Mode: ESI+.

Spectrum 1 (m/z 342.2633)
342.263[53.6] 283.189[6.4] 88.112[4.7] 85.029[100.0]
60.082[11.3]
CAR 12:1, C19H35NO4, [M+H]+; acylcarnitine by its class-specific fragments. The chain is known only by its carbons and double bonds. Retention time: 42 s. Collision energy 40.
Annotated peaks: 342.263 = C19H36NO4+ (precursor); 88.112 = C5H14N+; 85.029 = C4H5O2+; 60.082 = C3H10N+

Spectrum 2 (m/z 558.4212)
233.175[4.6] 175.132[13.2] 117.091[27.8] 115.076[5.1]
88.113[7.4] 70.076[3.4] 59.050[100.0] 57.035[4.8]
C27H56O10, seen as [M+NH4]+; assigned to PPG (9), CC(O)COC(C)COC(C)COC(C)COC(C)COC(C)COC(C)COC(C)COC(C)CO. Class: Organooxygen compounds. Estimated probability 0.96. Retention time: 42 s. Collision energy 40.
Annotated peaks: 233.175 = C12H25O4+; 117.091 = C6H13O2+; 115.076 = C6H11O2+; 59.050 = C3H7O+; 57.035 = C3H5O+
Chance of each structure for C27H56O10 [M+NH4]+: PPG (9), CC(O)COC(C)COC(C)COC(C)COC(C)COC(C)COC(C)COC(C)COC(C)CO, p=96%; something else, p=4%

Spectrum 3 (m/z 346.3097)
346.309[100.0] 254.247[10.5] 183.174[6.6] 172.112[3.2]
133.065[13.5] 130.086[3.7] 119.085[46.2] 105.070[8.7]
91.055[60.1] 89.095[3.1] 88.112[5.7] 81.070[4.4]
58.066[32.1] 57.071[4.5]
The ion is C23H40NO+. Class: Benzene and substituted derivatives. Estimated probability 0.97. Retention time: 43 s. Collision energy 40.
Annotated peaks: 346.309 = C23H40NO+ (precursor); 254.247 = C16H32NO+ loss of C7H8; 183.174 = C12H23O+; 172.112 = C12H14N+; 133.065 = C9H9O+; 119.085 = C9H11+; 105.070 = C8H9+; 91.055 = C7H7+; 88.112 = C5H14N+; 81.070 = C6H9+; 58.066 = C3H8N+; 57.071 = C4H9+
Chance of each structure for C23H40NO [M]+: CCCCCCCCCCCC(=O)CC[N+](C)(C)Cc1ccccc1 (in silico), p=19%; something else, p=81%

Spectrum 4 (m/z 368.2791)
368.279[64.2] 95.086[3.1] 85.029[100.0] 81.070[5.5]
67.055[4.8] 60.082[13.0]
[M+H]+ of CAR 14:2, C21H37NO4 (rule-based lipid annotation). Double-bond position and branching are not determined. Retention time: 44 s. Collision energy 40.
Annotated peaks: 368.279 = C21H38NO4+ (precursor); 85.029 = C4H5O2+; 81.070 = C6H9+; 67.055 = C5H7+; 60.082 = C3H10N+

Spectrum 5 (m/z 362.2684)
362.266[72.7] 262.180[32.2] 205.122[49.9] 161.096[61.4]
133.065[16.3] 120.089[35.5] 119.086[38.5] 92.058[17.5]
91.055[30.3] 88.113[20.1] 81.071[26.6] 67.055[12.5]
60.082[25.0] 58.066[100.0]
No confident match or formula. Retention time: 44 s. Collision energy 40.

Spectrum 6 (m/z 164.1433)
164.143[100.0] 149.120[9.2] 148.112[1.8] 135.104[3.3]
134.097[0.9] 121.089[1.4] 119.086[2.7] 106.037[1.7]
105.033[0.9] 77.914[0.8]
Ion C11H18N+, likely [M+H]+ of C11H17N; structure open. Estimated probability 0.93. Retention time: 45 s. Collision energy 40.
Annotated peaks: 164.143 = C11H18N+ (precursor); 149.120 = C10H15N+•; 148.112 = C10H14N+ loss of CH4; 135.104 = C9H13N+•; 134.097 = C9H12N+ loss of C2H6; 121.089 = C8H11N+•; 119.086 = C9H11+ loss of C2H7N

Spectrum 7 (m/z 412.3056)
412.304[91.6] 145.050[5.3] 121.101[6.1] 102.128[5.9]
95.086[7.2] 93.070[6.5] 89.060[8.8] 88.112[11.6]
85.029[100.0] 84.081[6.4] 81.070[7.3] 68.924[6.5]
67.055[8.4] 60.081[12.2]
CAR 16:2;O, C23H41NO5, [M+H]+; acylcarnitine by its class-specific fragments. Only the carbons, unsaturation and extra oxygens of the chain are known. Retention time: 47 s. Collision energy 40.
Annotated peaks: 412.304 = C23H42NO5+ (precursor); 145.050 = C6H9O4+; 121.101 = C9H13+; 102.128 = C6H16N+; 95.086 = C7H11+; 93.070 = C7H9+; 88.112 = C5H14N+; 85.029 = C4H5O2+; 84.081 = C5H10N+; 81.070 = C6H9+; 67.055 = C5H7+; 60.081 = C3H10N+

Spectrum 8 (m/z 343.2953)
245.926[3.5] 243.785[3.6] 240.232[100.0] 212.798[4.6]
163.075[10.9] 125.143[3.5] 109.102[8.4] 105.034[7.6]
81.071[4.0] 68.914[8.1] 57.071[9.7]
The ion is C19H39N2O3+. Class: Carboxylic acids and derivatives. Estimated probability 1.00. Retention time: 47 s. Collision energy 40.
Annotated peaks: 240.232 = C15H30NO+; 163.075 = C10H11O2+; 109.102 = C8H13+; 105.034 = C7H5O+; 81.071 = C6H9+; 57.071 = C4H9+

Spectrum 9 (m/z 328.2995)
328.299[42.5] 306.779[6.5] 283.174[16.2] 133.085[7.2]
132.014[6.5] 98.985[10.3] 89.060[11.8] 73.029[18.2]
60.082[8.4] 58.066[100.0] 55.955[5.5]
The ion is C23H38N+. This ion alone may not settle the call. Estimated probability 0.97. Retention time: 48 s. Collision energy 40.
Annotated peaks: 328.299 = C23H38N+ (precursor); 60.082 = C3H10N+; 58.066 = C3H8N+

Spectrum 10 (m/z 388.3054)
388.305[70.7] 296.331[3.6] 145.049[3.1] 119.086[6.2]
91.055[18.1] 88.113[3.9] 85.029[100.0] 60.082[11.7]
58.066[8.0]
Level 3: CAR 14:0;O | C21H41NO5 | [M+H]+. Retention time: 48 s. Collision energy 40.
Annotated peaks: 388.305 = C21H42NO5+ (precursor); 119.086 = C9H11+; 91.055 = C7H7+; 85.029 = C4H5O2+; 60.082 = C3H10N+; 58.066 = C3H8N+

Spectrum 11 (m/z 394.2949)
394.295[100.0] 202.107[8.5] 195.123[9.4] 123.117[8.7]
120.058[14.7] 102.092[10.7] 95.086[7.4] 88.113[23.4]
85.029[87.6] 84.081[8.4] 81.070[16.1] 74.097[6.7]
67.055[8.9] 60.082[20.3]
The ion is C23H40NO4+. Class: Fatty Acyls. Estimated probability 1.00. Retention time: 48 s. Collision energy 40.
Annotated peaks: 394.295 = C23H40NO4+ (precursor); 202.107 = C9H16NO4+; 123.117 = C9H15+; 120.058 = C8H8O+•; 102.092 = C5H12NO+; 95.086 = C7H11+; 88.113 = C5H14N+; 85.029 = C4H5O2+; 84.081 = C5H10N+; 81.070 = C6H9+; 74.097 = C4H12N+; 67.055 = C5H7+; 60.082 = C3H10N+

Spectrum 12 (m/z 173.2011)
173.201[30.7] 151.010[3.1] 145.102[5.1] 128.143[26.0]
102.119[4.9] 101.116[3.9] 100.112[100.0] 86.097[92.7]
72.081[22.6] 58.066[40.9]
Ion C10H25N2+, likely [M+H]+ of C10H24N2; structure open. Class: Organonitrogen compounds. Estimated probability 0.98. Retention time: 49 s. Collision energy 40.
Annotated peaks: 173.201 = C10H25N2+ (precursor); 128.143 = C8H18N+ loss of C2H7N; 100.112 = C6H14N+ loss of C4H11N; 86.097 = C5H12N+ loss of C5H13N; 72.081 = C4H10N+; 58.066 = C3H8N+
Chance of each structure for C10H24N2 [M+H]+: 1-N,1-N,3-N-triethylbutane-1,3-diamine, CCNC(C)CCN(CC)CC, p=14%; something else, p=86%

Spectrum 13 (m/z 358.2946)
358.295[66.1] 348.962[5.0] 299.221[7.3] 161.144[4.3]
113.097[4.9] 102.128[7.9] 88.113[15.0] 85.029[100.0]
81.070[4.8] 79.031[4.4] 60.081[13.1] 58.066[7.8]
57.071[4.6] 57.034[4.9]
Lipid: CAR 13:0 (C20H39NO4, [M+H]+). Retention time: 51 s. Collision energy 40.
Annotated peaks: 358.295 = C20H40NO4+ (precursor); 299.221 = C17H31O4+ loss of C3H9N; 113.097 = C7H13O+; 102.128 = C6H16N+; 88.113 = C5H14N+; 85.029 = C4H5O2+; 81.070 = C6H9+; 60.081 = C3H10N+; 58.066 = C3H8N+; 57.071 = C4H9+; 57.034 = C3H5O+

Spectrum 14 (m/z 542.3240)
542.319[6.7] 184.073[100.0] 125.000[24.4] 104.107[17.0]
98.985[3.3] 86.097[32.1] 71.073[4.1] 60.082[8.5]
Lipid: LPC 20:5 (C28H48NO7P, [M+H]+). Retention time: 51 s. Collision energy 40.
Annotated peaks: 184.073 = C5H15NO4P+; 125.000 = C2H6O4P+; 104.107 = C5H14NO+; 86.097 = C5H12N+; 60.082 = C3H10N+

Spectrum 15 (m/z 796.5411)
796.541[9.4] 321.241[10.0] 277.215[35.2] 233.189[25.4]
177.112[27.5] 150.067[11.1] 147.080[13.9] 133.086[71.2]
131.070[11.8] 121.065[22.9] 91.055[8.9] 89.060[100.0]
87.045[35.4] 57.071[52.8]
Ion C40H78NO14+, likely [M+NH4]+ of C40H74O14; structure open. Class: Benzene and substituted derivatives. Estimated probability 0.98. Retention time: 52 s. Collision energy 40.
Annotated peaks: 796.541 = C40H78NO14+ (precursor); 277.215 = C18H29O2+; 233.189 = C16H25O+; 177.112 = C8H17O4+; 150.067 = C9H10O2+•; 147.080 = C10H11O+; 133.086 = C6H13O3+; 131.070 = C6H11O3+; 121.065 = C8H9O+; 91.055 = C7H7+; 89.060 = C4H9O2+; 87.045 = C4H7O2+; 57.071 = C4H9+
Chance of each structure for C40H74O14 [M+NH4]+: Triton X-100.13, CC(C)(C)CC(C)(C)c1ccc(OCCOCCOCCOCCOCCOCCOCCOCCOCCOCCOCCOCCOCCO)cc1, p=48%; CCCCCCCCc1ccc(OCCOCCOCCOCCOCCOCCOCCOCCOCCOCCOCCOCCOCCO)cc1, p=15%; something else, p=37%

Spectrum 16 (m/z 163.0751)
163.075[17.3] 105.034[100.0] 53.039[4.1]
The ion is C10H11O2+. Estimated probability 1.00. Retention time: 53 s. Collision energy 40.
Annotated peaks: 163.075 = C10H11O2+ (precursor); 105.034 = C7H5O+ loss of C3H6O; 53.039 = C4H5+

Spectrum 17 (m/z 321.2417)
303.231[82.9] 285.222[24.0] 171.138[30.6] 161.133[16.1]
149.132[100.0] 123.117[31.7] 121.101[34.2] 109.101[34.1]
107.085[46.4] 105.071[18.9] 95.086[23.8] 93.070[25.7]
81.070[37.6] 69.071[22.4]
The ion is C20H33O3+. Estimated probability 1.00. Retention time: 53 s. Collision energy 40.
Annotated peaks: 303.231 = C20H31O2+ loss of H2O; 285.222 = C20H29O+ loss of 2 H2O; 171.138 = C10H19O2+; 161.133 = C12H17+; 149.132 = C11H17+; 123.117 = C9H15+; 121.101 = C9H13+; 109.101 = C8H13+; 107.085 = C8H11+; 105.071 = C8H9+; 95.086 = C7H11+; 93.070 = C7H9+; 81.070 = C6H9+; 69.071 = C5H9+

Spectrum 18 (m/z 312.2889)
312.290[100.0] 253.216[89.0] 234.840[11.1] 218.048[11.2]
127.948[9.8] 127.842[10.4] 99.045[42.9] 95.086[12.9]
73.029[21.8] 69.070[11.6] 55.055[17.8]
Ion C19H38NO2+, likely [M]+ of C19H38NO2; structure open. Class: Organonitrogen compounds. Estimated probability 0.87. Retention time: 53 s. Collision energy 40.
Annotated peaks: 312.290 = C19H38NO2+ (precursor); 253.216 = C16H29O2+ loss of C3H9N; 99.045 = C5H7O2+; 95.086 = C7H11+; 73.029 = C3H5O2+; 69.070 = C5H9+; 55.055 = C4H7+

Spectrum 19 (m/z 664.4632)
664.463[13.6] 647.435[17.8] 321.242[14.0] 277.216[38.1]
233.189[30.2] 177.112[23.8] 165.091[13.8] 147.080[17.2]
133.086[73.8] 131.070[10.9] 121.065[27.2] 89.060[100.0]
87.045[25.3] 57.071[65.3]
Level 3: related to the [M+NH4]+ ion of Nonoxynol-9, CCCCCCCCCc1ccc(OCCOCCOCCOCCOCCOCCOCCOCCOCCO)cc1, with +CH2O (+30.0106 Da). That gives C34H62O11 ([M+NH4]+). The scaffold is a hypothesis. Retention time: 54 s. Collision energy 40.
Annotated peaks: 664.463 = C34H66NO11+ (precursor); 647.435 = C34H63O11+ loss of NH3; 321.242 = C20H33O3+; 277.216 = C18H29O2+; 177.112 = C8H17O4+; 165.091 = C10H13O2+; 147.080 = C10H11O+; 133.086 = C6H13O3+; 131.070 = C6H11O3+; 121.065 = C8H9O+; 89.060 = C4H9O2+; 87.045 = C4H7O2+; 57.071 = C4H9+

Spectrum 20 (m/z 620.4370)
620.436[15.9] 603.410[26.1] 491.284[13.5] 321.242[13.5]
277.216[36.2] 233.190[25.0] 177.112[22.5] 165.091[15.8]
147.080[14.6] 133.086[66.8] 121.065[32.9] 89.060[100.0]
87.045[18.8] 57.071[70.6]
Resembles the [M+NH4]+ spectrum of Nonoxynol-9 (CCCCCCCCCc1ccc(OCCOCCOCCOCCOCCOCCOCCOCCOCCO)cc1, m/z 634.4525); the precursor differs by -CH2. Likely C32H58O10, observed as [M+NH4]+. Likely change: one CH2 fewer (demethylated form or lower homolog). The link is tentative. Retention time: 54 s. Collision energy 40.
Annotated peaks: 620.436 = C32H62NO10+ (precursor); 603.410 = C32H59O10+ loss of NH3; 491.284 = C24H43O10+; 321.242 = C20H33O3+; 277.216 = C18H29O2+; 233.190 = C16H25O+; 177.112 = C8H17O4+; 165.091 = C10H13O2+; 147.080 = C10H11O+; 133.086 = C6H13O3+; 121.065 = C8H9O+; 89.060 = C4H9O2+; 87.045 = C4H7O2+; 57.071 = C4H9+

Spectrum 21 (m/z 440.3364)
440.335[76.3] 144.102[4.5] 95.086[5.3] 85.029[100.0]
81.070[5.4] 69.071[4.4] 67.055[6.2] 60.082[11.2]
CAR 18:2;O, C25H45NO5, [M+H]+; acylcarnitine by its class-specific fragments. Retention time: 54 s. Collision energy 40.
Annotated peaks: 440.335 = C25H46NO5+ (precursor); 144.102 = C7H14NO2+; 95.086 = C7H11+; 85.029 = C4H5O2+; 81.070 = C6H9+; 69.071 = C5H9+; 67.055 = C5H7+; 60.082 = C3H10N+

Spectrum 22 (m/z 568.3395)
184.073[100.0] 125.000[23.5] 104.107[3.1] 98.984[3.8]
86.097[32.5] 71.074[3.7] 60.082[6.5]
LPC 22:6, C30H50NO7P, [M+H]+; lysophosphatidylcholine by its class-specific fragments. The chain is known only by its carbons and double bonds. Retention time: 55 s. Collision energy 40.
Annotated peaks: 184.073 = C5H15NO4P+; 125.000 = C2H6O4P+; 86.097 = C5H12N+; 60.082 = C3H10N+

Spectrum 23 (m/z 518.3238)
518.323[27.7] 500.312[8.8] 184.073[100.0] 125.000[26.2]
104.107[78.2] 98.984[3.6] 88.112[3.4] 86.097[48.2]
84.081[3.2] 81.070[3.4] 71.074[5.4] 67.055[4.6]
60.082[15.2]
LPC 18:3, C26H48NO7P, [M+H]+; lysophosphatidylcholine by its class-specific fragments. The chain is known only by its carbons and double bonds. Retention time: 55 s. Collision energy 40.
Annotated peaks: 518.323 = C26H49NO7P+ (precursor); 500.312 = C26H47NO6P+ loss of H2O; 184.073 = C5H15NO4P+; 125.000 = C2H6O4P+; 104.107 = C5H14NO+; 86.097 = C5H12N+; 67.055 = C5H7+; 60.082 = C3H10N+

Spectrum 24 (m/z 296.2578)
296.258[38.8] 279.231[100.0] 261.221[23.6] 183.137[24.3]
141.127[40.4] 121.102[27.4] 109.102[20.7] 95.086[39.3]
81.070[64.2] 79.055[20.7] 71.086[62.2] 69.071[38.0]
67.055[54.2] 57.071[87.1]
The ion is C18H34NO2+. Estimated probability 1.00. Retention time: 55 s. Collision energy 40.
Annotated peaks: 296.258 = C18H34NO2+ (precursor); 279.231 = C18H31O2+ loss of NH3; 261.221 = C18H29O+ loss of H2O + NH3; 141.127 = C9H17O+; 121.102 = C9H13+; 109.102 = C8H13+; 95.086 = C7H11+; 81.070 = C6H9+; 79.055 = C6H7+; 71.086 = C5H11+; 69.071 = C5H9+; 67.055 = C5H7+; 57.071 = C4H9+

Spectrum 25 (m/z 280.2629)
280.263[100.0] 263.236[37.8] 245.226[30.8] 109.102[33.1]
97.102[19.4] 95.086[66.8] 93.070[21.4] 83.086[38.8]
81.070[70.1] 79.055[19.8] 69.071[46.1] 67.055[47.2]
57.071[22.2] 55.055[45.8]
The ion is C18H34NO+. Class: Fatty Acyls. Estimated probability 1.00. Retention time: 55 s. Collision energy 40.
Annotated peaks: 280.263 = C18H34NO+ (precursor); 263.236 = C18H31O+ loss of NH3; 109.102 = C8H13+; 97.102 = C7H13+; 95.086 = C7H11+; 93.070 = C7H9+; 83.086 = C6H11+; 81.070 = C6H9+; 79.055 = C6H7+; 69.071 = C5H9+; 67.055 = C5H7+; 57.071 = C4H9+; 55.055 = C4H7+

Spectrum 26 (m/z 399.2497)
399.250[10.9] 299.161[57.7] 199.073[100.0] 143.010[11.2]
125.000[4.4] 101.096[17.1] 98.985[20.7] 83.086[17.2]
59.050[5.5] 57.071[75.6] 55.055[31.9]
C18H39O7P, seen as [M+H]+. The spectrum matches Tri(butoxyethyl)phosphate, O(CCCC)CCOP(=O)(OCCOCCCC)OCCOCCCC (MSI level 2). Isomers are not excluded. (Organic phosphoric acids and derivatives). Retention time: 56 s. Collision energy 40.
Annotated peaks: 399.250 = C18H40O7P+ (precursor); 299.161 = C12H28O6P+; 199.073 = C6H16O5P+; 143.010 = C2H8O5P+; 125.000 = C2H6O4P+; 101.096 = C6H13O+; 98.985 = H4O4P+; 83.086 = C6H11+; 59.050 = C3H7O+; 57.071 = C4H9+; 55.055 = C4H7+

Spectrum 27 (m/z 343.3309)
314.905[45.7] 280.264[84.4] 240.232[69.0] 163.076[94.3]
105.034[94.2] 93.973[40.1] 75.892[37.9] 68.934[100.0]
Unassigned. Retention time: 57 s. Collision energy 40.

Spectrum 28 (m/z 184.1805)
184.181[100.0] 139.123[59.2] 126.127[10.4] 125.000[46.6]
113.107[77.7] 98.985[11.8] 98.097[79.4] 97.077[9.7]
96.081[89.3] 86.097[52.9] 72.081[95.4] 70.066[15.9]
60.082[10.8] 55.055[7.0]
The ion is C10H22N3+. Estimated probability 0.99. Retention time: 58 s. Collision energy 40.
Annotated peaks: 184.181 = C10H22N3+ (precursor); 139.123 = C8H15N2+ loss of C2H7N; 126.127 = C8H16N+ loss of C2H6N2; 113.107 = C6H13N2+ loss of C4H9N; 98.097 = C6H12N+ loss of C4H10N2; 97.077 = C5H9N2+ loss of C5H13N; 96.081 = C6H10N+ loss of C4H12N2; 86.097 = C5H12N+ loss of C5H10N2; 72.081 = C4H10N+; 70.066 = C4H8N+; 60.082 = C3H10N+; 55.055 = C4H7+
Chance of each structure for C10H21N3 [M+H]+: N'-(3,4,5,6-tetrahydro-2H-azepin-7-yl)butane-1,4-diamine, NCCCCNC1=NCCCCC1, p=21%; something else, p=79%

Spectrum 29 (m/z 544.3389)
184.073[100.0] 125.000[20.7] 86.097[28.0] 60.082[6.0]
[M+H]+ of LPC 20:4, C28H50NO7P (rule-based lipid annotation). Retention time: 58 s. Collision energy 40.
Annotated peaks: 184.073 = C5H15NO4P+; 125.000 = C2H6O4P+; 86.097 = C5H12N+; 60.082 = C3H10N+

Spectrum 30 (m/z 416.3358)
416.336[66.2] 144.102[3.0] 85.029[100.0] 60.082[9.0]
CAR 16:0;O, C23H45NO5, [M+H]+; acylcarnitine by its class-specific fragments. Only the carbons, unsaturation and extra oxygens of the chain are known. Retention time: 59 s. Collision energy 40.
Annotated peaks: 416.336 = C23H46NO5+ (precursor); 85.029 = C4H5O2+; 60.082 = C3H10N+

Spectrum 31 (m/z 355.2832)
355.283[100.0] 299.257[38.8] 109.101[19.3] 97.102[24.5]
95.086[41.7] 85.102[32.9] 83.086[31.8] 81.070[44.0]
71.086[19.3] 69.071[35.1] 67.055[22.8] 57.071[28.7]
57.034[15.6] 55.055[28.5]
The ion is C21H39O4+. Estimated probability 1.00. Retention time: 59 s. Collision energy 40.
Annotated peaks: 355.283 = C21H39O4+ (precursor); 299.257 = C18H35O3+ loss of C3H4O; 109.101 = C8H13+; 97.102 = C7H13+; 95.086 = C7H11+; 85.102 = C6H13+; 83.086 = C6H11+; 81.070 = C6H9+; 71.086 = C5H11+; 69.071 = C5H9+; 67.055 = C5H7+; 57.071 = C4H9+; 57.034 = C3H5O+; 55.055 = C4H7+

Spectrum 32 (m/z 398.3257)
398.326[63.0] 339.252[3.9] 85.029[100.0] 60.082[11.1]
Lipid: CAR 16:1 (C23H43NO4, [M+H]+). Double-bond position and branching are not determined. Retention time: 60 s. Collision energy 40.
Annotated peaks: 398.326 = C23H44NO4+ (precursor); 85.029 = C4H5O2+; 60.082 = C3H10N+

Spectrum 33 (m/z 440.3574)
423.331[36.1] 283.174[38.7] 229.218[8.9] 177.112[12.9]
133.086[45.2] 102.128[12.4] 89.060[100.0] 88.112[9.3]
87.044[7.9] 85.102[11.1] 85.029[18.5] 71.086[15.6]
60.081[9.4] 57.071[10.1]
Ion C22H50NO7+, likely [M+NH4]+ of C22H46O7; structure open. Class: Organooxygen compounds. Estimated probability 0.92. Retention time: 61 s. Collision energy 40.
Annotated peaks: 423.331 = C22H47O7+ loss of NH3; 177.112 = C8H17O4+; 133.086 = C6H13O3+; 89.060 = C4H9O2+; 87.044 = C4H7O2+; 85.102 = C6H13+; 85.029 = C4H5O2+; 71.086 = C5H11+; 57.071 = C4H9+
Chance of each structure for C22H46O7 [M+NH4]+: CCCCCCCCCCOCCOCCOCCOCCOCCOCCO, p=45%; CC(C)CCCCCCCOCCOCCOCCOCCOCCOCCO, p=6%; something else, p=49%

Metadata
Sample origin: Mus musculus
MS platform: Thermo Q Exactive Plus Orbitrap
This injection: genotype: Fgf21 floxed control (wild type); material: heart; method: positive ion mode, reversed phase C18; time: 2 weeks post-surgery; treatment: sham surgery (control); sample source: Heart
Data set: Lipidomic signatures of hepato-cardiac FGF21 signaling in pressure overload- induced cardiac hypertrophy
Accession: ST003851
